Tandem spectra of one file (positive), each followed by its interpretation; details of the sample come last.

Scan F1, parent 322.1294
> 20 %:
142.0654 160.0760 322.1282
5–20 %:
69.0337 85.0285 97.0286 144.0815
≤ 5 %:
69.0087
The ion is C16H20NO6+. (p = 1.00). RT = 26 s.
Peaks:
m/z 69.0337 C4H5O+
m/z 85.0285 C4H5O2+
m/z 97.0286 C5H5O2+
m/z 142.0654 C10H8N+
m/z 144.0815 C10H10N+
m/z 160.0760 C10H10NO+
m/z 322.1282 C16H20NO6+ (precursor)

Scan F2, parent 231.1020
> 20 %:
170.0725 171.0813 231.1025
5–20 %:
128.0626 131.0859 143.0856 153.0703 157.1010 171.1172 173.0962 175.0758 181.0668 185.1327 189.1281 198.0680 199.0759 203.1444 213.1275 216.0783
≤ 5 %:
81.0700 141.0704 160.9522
The ion is C14H15O3+. (p = 1.00). RT = 155 s.
Peaks:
m/z 81.0700 C6H9+
m/z 128.0626 C10H8+•
m/z 131.0859 C10H11+
m/z 141.0704 C11H9+ (C3H6O3 lost)
m/z 143.0856 C11H11+ (C3H4O3 lost)
m/z 153.0703 C12H9+ (C2H6O3 lost)
m/z 157.1010 C12H13+ (C2H2O3 lost)
m/z 170.0725 C12H10O+•
m/z 171.0813 C12H11O+ (C2H4O2 lost)
m/z 173.0962 C12H13O+ (C2H2O2 lost)
m/z 175.0758 C11H11O2+ (C3H4O lost)
m/z 198.0680 C13H10O2+•
m/z 199.0759 C13H11O2+ (CH4O lost)
m/z 216.0783 C13H12O3+•
m/z 231.1025 C14H15O3+ (precursor)

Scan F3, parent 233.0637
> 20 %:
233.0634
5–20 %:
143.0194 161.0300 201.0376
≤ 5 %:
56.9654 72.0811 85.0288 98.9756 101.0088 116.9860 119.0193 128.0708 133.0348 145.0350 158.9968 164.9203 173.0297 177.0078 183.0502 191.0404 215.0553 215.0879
C7H14NaO7+; most likely C7H14O7 as [M+Na]+. No structure assigned. (p = 0.96). RT = 20 s.
Peaks:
m/z 85.0288 C4H5O2+
m/z 143.0194 C2H7O7+ (C5H7Na lost)
m/z 183.0502 C5H11O7+ (C2H3Na lost)
m/z 201.0376 C6H10NaO6+ (CH4O lost)
m/z 233.0634 C7H14NaO7+ (precursor)
Structure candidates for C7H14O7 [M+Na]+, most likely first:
1-methoxycyclohexane-1,2,3,4,5,6-hexol, COC1(O)C(O)C(O)C(O)C(O)C1O: 0.19
6-(hydroxymethyl)-2-methoxyoxane-2,3,4,5-tetrol, COC1(O)OC(CO)C(O)C(O)C1O: 0.09
6-(hydroxymethyl)-6-methoxyoxane-2,3,4,5-tetrol, COC1(CO)OC(O)C(O)C(O)C1O: 0.04
2-(hydroxymethyl)-6-methoxyoxane-2,3,4,5-tetrol, COC1OC(O)(CO)C(O)C(O)C1O: 0.04
other: 0.64

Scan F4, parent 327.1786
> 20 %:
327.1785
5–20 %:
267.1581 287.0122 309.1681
The ion is C15H28NaO6+. (p = 0.95). RT = 116 s.
Peaks:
m/z 267.1581 C13H24NaO4+ (C2H4O2 lost)
m/z 309.1681 C15H26NaO5+ (H2O lost)
m/z 327.1785 C15H28NaO6+ (precursor)

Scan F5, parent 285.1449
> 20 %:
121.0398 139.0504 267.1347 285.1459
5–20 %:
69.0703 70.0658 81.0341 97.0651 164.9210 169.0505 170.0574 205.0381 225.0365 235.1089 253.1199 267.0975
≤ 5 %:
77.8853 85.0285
The ion is C13H21N2O5+. (p = 0.90). RT = 30 s.
Peaks:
m/z 69.0703 C5H9+
m/z 70.0658 C4H8N+
m/z 81.0341 C5H5O+
m/z 85.0285 C4H5O2+
m/z 97.0651 C6H9O+
m/z 121.0398 C6H5N2O+
m/z 139.0504 C6H7N2O2+
m/z 169.0505 C8H9O4+
m/z 235.1089 C12H15N2O3+ (CH6O2 lost)
m/z 267.1347 C13H19N2O4+ (H2O lost)
m/z 285.1459 C13H21N2O5+ (precursor)

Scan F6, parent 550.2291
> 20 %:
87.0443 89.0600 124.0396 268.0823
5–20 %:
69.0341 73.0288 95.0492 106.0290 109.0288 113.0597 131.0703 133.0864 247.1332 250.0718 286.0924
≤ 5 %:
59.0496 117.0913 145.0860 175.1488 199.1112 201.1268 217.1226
The ion is C27H36NO11+. (p = 0.98). RT = 161 s.
Peaks:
m/z 59.0496 C3H7O+
m/z 69.0341 C4H5O+
m/z 73.0288 C3H5O2+
m/z 87.0443 C4H7O2+
m/z 89.0600 C4H9O2+
m/z 95.0492 C6H7O+
m/z 106.0290 C6H4NO+
m/z 109.0288 C6H5O2+
m/z 113.0597 C6H9O2+
m/z 117.0913 C6H13O2+
m/z 124.0396 C6H6NO2+
m/z 131.0703 C6H11O3+
m/z 133.0864 C6H13O3+
m/z 145.0860 C7H13O3+
m/z 247.1332 C15H19O3+
m/z 250.0718 C12H12NO5+
m/z 268.0823 C12H14NO6+
m/z 286.0924 C12H16NO7+

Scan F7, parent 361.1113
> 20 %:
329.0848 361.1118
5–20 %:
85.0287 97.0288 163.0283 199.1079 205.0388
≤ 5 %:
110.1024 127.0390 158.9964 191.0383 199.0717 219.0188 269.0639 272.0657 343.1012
C13H22NaO10+; most likely C13H22O10 as [M+Na]+. No structure assigned. (p = 0.93). RT = 22 s.
Peaks:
m/z 85.0287 C4H5O2+
m/z 97.0288 C5H5O2+
m/z 127.0390 C6H7O3+
m/z 269.0639 C10H14NaO7+ (C3H8O3 lost)
m/z 329.0848 C12H18NaO9+ (CH4O lost)
m/z 343.1012 C13H20NaO9+ (H2O lost)
m/z 361.1118 C13H22NaO10+ (precursor)

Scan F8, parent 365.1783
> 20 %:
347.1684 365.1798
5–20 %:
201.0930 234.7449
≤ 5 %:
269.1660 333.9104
Ion C21H22FN4O+; neutral C21H21FN4O, RDBE 13; structure open. RT = 112 s.
Peaks:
m/z 269.1660 C17H21N2O+ (C4HFN2 lost)
m/z 347.1684 C21H20FN4+ (H2O lost)
m/z 365.1798 C21H22FN4O+ (precursor)

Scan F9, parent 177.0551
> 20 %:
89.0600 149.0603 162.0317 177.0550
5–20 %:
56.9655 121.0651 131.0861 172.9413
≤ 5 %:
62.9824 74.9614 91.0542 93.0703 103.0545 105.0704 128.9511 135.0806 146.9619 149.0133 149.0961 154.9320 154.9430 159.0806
The ion is C10H9O3+. (p = 0.99). RT = 41 s.
Peaks:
m/z 91.0542 C7H7+ (C3H2O3 lost)
m/z 93.0703 C7H9+ (C3O3 lost)
m/z 103.0545 C8H7+ (C2H2O3 lost)
m/z 105.0704 C8H9+ (C2O3 lost)
m/z 121.0651 C8H9O+ (C2O2 lost)
m/z 149.0603 C9H9O2+ (CO lost)
m/z 162.0317 C9H6O3+•
m/z 177.0550 C10H9O3+ (precursor)

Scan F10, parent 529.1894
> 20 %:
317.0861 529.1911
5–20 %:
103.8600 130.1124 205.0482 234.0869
C22H34NaO13+; most likely C22H34O13 as [M+Na]+. No structure assigned. (p = 0.96). RT = 124 s.
Peaks:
m/z 205.0482 C9H10NaO4+
m/z 234.0869 C11H15NaO4+•
m/z 317.0861 C11H18NaO9+
m/z 529.1911 C22H34NaO13+ (precursor)

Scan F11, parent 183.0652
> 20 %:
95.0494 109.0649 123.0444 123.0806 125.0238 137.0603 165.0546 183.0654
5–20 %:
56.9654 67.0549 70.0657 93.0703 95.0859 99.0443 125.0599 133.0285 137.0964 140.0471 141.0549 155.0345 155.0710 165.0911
Precursor ion composition C9H11O4+; no structure assigned. RT = 31 s.
Peaks:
m/z 67.0549 C5H7+
m/z 93.0703 C7H9+ (C2H2O4 lost)
m/z 95.0494 C6H7O+ (C3H4O3 lost)
m/z 95.0859 C7H11+ (C2O4 lost)
m/z 99.0443 C5H7O2+ (C4H4O2 lost)
m/z 109.0649 C7H9O+ (C2H2O3 lost)
m/z 123.0444 C7H7O2+ (C2H4O2 lost)
m/z 125.0238 C6H5O3+ (C3H6O lost)
m/z 125.0599 C7H9O2+ (C2H2O2 lost)
m/z 133.0285 C8H5O2+ (CH6O2 lost)
m/z 137.0603 C8H9O2+ (CH2O2 lost)
m/z 140.0471 C7H8O3+•
m/z 141.0549 C7H9O3+ (C2H2O lost)
m/z 155.0345 C7H7O4+ (C2H4 lost)
m/z 155.0710 C8H11O3+ (CO lost)
m/z 165.0546 C9H9O3+ (H2O lost)
m/z 183.0654 C9H11O4+ (precursor)

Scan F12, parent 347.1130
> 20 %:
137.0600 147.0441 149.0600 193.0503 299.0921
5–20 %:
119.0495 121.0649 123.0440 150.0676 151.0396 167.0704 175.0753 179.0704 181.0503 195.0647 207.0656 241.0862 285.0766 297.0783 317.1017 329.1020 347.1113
The ion is C18H19O7+. (p = 1.00). RT = 146 s.
Peaks:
m/z 119.0495 C8H7O+
m/z 121.0649 C8H9O+
m/z 123.0440 C7H7O2+
m/z 137.0600 C8H9O2+
m/z 147.0441 C9H7O2+
m/z 149.0600 C9H9O2+
m/z 150.0676 C9H10O2+•
m/z 151.0396 C8H7O3+
m/z 167.0704 C9H11O3+
m/z 175.0753 C11H11O2+
m/z 179.0704 C10H11O3+
m/z 181.0503 C9H9O4+
m/z 193.0503 C10H9O4+
m/z 195.0647 C10H11O4+
m/z 207.0656 C11H11O4+
m/z 241.0862 C15H13O3+
m/z 285.0766 C16H13O5+ (C2H6O2 lost)
m/z 299.0921 C17H15O5+ (CH4O2 lost)
m/z 317.1017 C17H17O6+ (CH2O lost)
m/z 329.1020 C18H17O6+ (H2O lost)
m/z 347.1113 C18H19O7+ (precursor)
Structure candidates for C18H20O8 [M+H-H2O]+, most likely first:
guaiacylglycerol-beta-vanillic acid ether, COc1cc(C(O)C(CO)Oc2ccc(C(=O)O)cc2OC)ccc1O: 0.10
other: 0.90

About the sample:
Organism: Homo sapiens
Instrument: Q Exactive
Preparation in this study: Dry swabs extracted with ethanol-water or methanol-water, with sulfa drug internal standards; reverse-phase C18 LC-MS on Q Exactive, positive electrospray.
Time: day 25
Method: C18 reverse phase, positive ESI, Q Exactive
Clinical group: Staphylococcus aureus device infection
Treatment: bacteriophage therapy with antibiotics
Material: skin swab
Extract: ethanol-water (1:1)
Study: Bacteriophage
Tags: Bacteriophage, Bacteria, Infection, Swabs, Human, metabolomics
